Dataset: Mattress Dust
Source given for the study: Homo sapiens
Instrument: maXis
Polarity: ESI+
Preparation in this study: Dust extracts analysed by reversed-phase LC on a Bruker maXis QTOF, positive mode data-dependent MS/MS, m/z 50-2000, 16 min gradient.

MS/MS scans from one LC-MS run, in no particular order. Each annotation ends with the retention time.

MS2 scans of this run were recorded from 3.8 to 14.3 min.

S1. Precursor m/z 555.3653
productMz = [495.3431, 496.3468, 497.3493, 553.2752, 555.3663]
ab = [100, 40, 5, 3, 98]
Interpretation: Ion C32H52NaO6+, likely [M+Na]+ of C32H52O6; structure open. Estimated probability 0.99. RT = 9.4 min

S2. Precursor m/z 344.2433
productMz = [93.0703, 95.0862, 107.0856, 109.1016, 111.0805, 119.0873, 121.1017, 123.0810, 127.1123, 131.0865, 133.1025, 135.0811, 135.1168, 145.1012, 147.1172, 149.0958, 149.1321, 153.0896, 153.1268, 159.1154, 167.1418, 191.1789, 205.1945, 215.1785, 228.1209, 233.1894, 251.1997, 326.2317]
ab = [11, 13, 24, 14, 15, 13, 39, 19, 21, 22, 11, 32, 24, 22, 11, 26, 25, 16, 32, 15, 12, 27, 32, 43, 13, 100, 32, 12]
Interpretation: Main product ions: 251.1997 C16H27O2+, 233.1894 C16H25O+, 215.1785 C16H23+, 121.1017 C9H13+. Tentative composition C18H34NO5+. Estimated probability 0.80. RT = 6.4 min

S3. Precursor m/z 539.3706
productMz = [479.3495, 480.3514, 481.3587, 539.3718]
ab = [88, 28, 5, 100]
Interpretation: Ion C32H52NaO5+, likely [M+Na]+ of C32H52O5; structure open. Estimated probability 0.99. RT = 9.6 min

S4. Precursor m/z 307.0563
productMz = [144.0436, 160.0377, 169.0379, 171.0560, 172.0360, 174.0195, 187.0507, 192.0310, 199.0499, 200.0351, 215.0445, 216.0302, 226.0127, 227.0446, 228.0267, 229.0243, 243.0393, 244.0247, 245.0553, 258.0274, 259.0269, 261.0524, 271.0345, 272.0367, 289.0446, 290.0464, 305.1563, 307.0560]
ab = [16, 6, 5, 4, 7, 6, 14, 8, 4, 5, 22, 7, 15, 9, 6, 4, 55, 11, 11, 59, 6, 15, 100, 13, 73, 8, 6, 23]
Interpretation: Assigned ions: 289.0446 C13H9N2O6+, 271.0345 C13H7N2O5+, 243.0393 C12H7N2O4+, 215.0445 C11H7N2O3+. Ion C13H11N2O7+, likely [M+H]+ of C13H10N2O7; structure open. Estimated probability 0.76. RT = 3.8 min.
Ranked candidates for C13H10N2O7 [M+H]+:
- 8% Nc1[nH]c(=O)c(C(=O)O)c(-c2ccc(O)c(O)c2)c1C(=O)O
- 7% Nc1[nH]c(=O)c(C(=O)O)c(-c2cccc(O)c2O)c1C(=O)O
- 4% O=C1C=C(O)c2c(cnc3c2NC(C(=O)O)C(O)C3O)C1=O (in silico)
- 81% none of these

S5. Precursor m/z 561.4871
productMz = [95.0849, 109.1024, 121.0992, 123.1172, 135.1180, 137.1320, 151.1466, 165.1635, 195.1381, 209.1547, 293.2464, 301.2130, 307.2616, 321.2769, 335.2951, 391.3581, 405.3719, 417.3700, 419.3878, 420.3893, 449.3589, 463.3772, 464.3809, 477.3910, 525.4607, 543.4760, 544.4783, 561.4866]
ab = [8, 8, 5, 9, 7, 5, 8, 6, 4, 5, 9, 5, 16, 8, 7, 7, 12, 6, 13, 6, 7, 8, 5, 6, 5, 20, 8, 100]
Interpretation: Fragment formulas: 543.4760 C36H63O3+, 419.3878 C28H51O2+, 307.2616 C20H35O2+. Composition C36H65O4+; not identified further. Class: Fatty Acyls. Estimated probability 0.99. RT = 8.5 min

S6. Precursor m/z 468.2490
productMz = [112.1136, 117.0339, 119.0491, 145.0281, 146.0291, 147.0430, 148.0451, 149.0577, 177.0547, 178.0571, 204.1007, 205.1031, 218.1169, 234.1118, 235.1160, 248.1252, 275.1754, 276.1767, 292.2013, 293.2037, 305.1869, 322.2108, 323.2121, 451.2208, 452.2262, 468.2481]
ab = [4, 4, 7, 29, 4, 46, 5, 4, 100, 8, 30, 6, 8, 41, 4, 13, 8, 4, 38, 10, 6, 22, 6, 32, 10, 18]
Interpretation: Composition C26H34N3O5+; not identified further. Estimated probability 1.00. RT = 4.7 min

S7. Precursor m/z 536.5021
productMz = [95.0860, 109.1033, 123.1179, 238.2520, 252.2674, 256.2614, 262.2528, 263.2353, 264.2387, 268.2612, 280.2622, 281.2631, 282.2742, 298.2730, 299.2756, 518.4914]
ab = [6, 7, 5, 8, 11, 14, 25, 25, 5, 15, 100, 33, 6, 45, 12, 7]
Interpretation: Fragments: 298.2730 C18H36NO2+, 280.2622 C18H34NO+. Ion C34H66NO3+, likely [M+H]+ of C34H65NO3; structure open. Estimated probability 0.95. RT = 12.2 min

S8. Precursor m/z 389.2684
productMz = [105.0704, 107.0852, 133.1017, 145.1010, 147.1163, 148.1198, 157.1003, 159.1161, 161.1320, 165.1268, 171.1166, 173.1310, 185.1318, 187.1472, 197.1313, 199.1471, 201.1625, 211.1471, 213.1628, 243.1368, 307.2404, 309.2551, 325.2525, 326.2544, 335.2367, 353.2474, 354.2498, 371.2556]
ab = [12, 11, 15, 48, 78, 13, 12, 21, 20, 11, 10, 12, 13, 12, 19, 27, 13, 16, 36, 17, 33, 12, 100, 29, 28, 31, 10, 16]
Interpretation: Fragments: 325.2525 C23H33O+, 147.1163 C11H15+. Composition C24H37O4+; not identified further. Class: Steroids and steroid derivatives. Estimated probability 1.00. RT = 7.2 min

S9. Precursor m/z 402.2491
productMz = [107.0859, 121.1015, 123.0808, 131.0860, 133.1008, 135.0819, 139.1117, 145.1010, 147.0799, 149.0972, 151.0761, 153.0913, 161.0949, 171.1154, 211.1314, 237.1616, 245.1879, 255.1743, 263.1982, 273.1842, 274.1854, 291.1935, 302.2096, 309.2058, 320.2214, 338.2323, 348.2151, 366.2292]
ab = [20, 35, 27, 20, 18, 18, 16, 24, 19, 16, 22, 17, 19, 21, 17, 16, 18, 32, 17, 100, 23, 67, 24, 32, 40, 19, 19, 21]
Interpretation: Main product ions: 320.2214 C19H30NO3+, 291.1935 C18H27O3+, 273.1842 C18H25O2+. Ion C20H36NO7+, likely [M+H]+ of C20H35NO7; structure open. Class: Carboxylic acids and derivatives. Estimated probability 0.91. RT = 5.5 min.
Ranked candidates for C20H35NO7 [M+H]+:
- 8% CCC(O)C=CC1OC(C(O)CCCCCCCC(=O)NCC(=O)O)CC1O (in silico)
- 3% CCC(O)C=CC(O)C1CC(O)C(CCCCCCCC(=O)NCC(=O)O)O1 (in silico)
- 89% none of these

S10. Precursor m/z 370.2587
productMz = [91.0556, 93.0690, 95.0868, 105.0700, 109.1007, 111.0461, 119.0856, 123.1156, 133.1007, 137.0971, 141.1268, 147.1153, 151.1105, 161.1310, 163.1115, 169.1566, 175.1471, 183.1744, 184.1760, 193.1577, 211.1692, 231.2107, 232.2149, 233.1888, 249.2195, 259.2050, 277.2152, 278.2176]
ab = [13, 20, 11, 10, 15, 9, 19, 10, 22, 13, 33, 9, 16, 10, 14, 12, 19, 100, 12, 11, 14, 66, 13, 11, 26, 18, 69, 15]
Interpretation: Main product ions: 277.2152 C18H29O2+, 249.2195 C17H29O+, 231.2107 C17H27+, 183.1744 C12H23O+, 141.1268 C9H17O+, 133.1007 C10H13+. Tentative composition C20H36NO5+. Class: Carboxylic acids and derivatives. Estimated probability 0.87. RT = 6.4 min

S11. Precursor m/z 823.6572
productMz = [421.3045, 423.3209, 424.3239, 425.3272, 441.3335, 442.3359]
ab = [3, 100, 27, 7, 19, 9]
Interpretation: Composition C54H88NaO4+; not identified further. Class: Steroids and steroid derivatives. Estimated probability 0.94. RT = 11.1 min

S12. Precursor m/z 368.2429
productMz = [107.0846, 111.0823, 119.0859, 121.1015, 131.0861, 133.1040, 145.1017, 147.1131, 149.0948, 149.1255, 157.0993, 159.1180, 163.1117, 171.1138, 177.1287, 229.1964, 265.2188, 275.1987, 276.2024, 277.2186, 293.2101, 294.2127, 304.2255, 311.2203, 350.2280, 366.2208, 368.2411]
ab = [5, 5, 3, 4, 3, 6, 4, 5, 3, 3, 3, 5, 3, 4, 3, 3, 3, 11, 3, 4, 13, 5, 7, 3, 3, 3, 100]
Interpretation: Fragment formulas: 304.2255 C19H30NO2+, 293.2101 C18H29O3+, 275.1987 C18H27O2+, 107.0846 C8H11+. Composition C20H34NO5+; not identified further. Estimated probability 0.92. RT = 6.3 min

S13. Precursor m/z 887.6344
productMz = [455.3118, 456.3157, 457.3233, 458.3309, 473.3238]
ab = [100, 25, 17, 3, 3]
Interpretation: Composition C54H88NaO8+; not identified further. Estimated probability 0.91. RT = 10.3 min
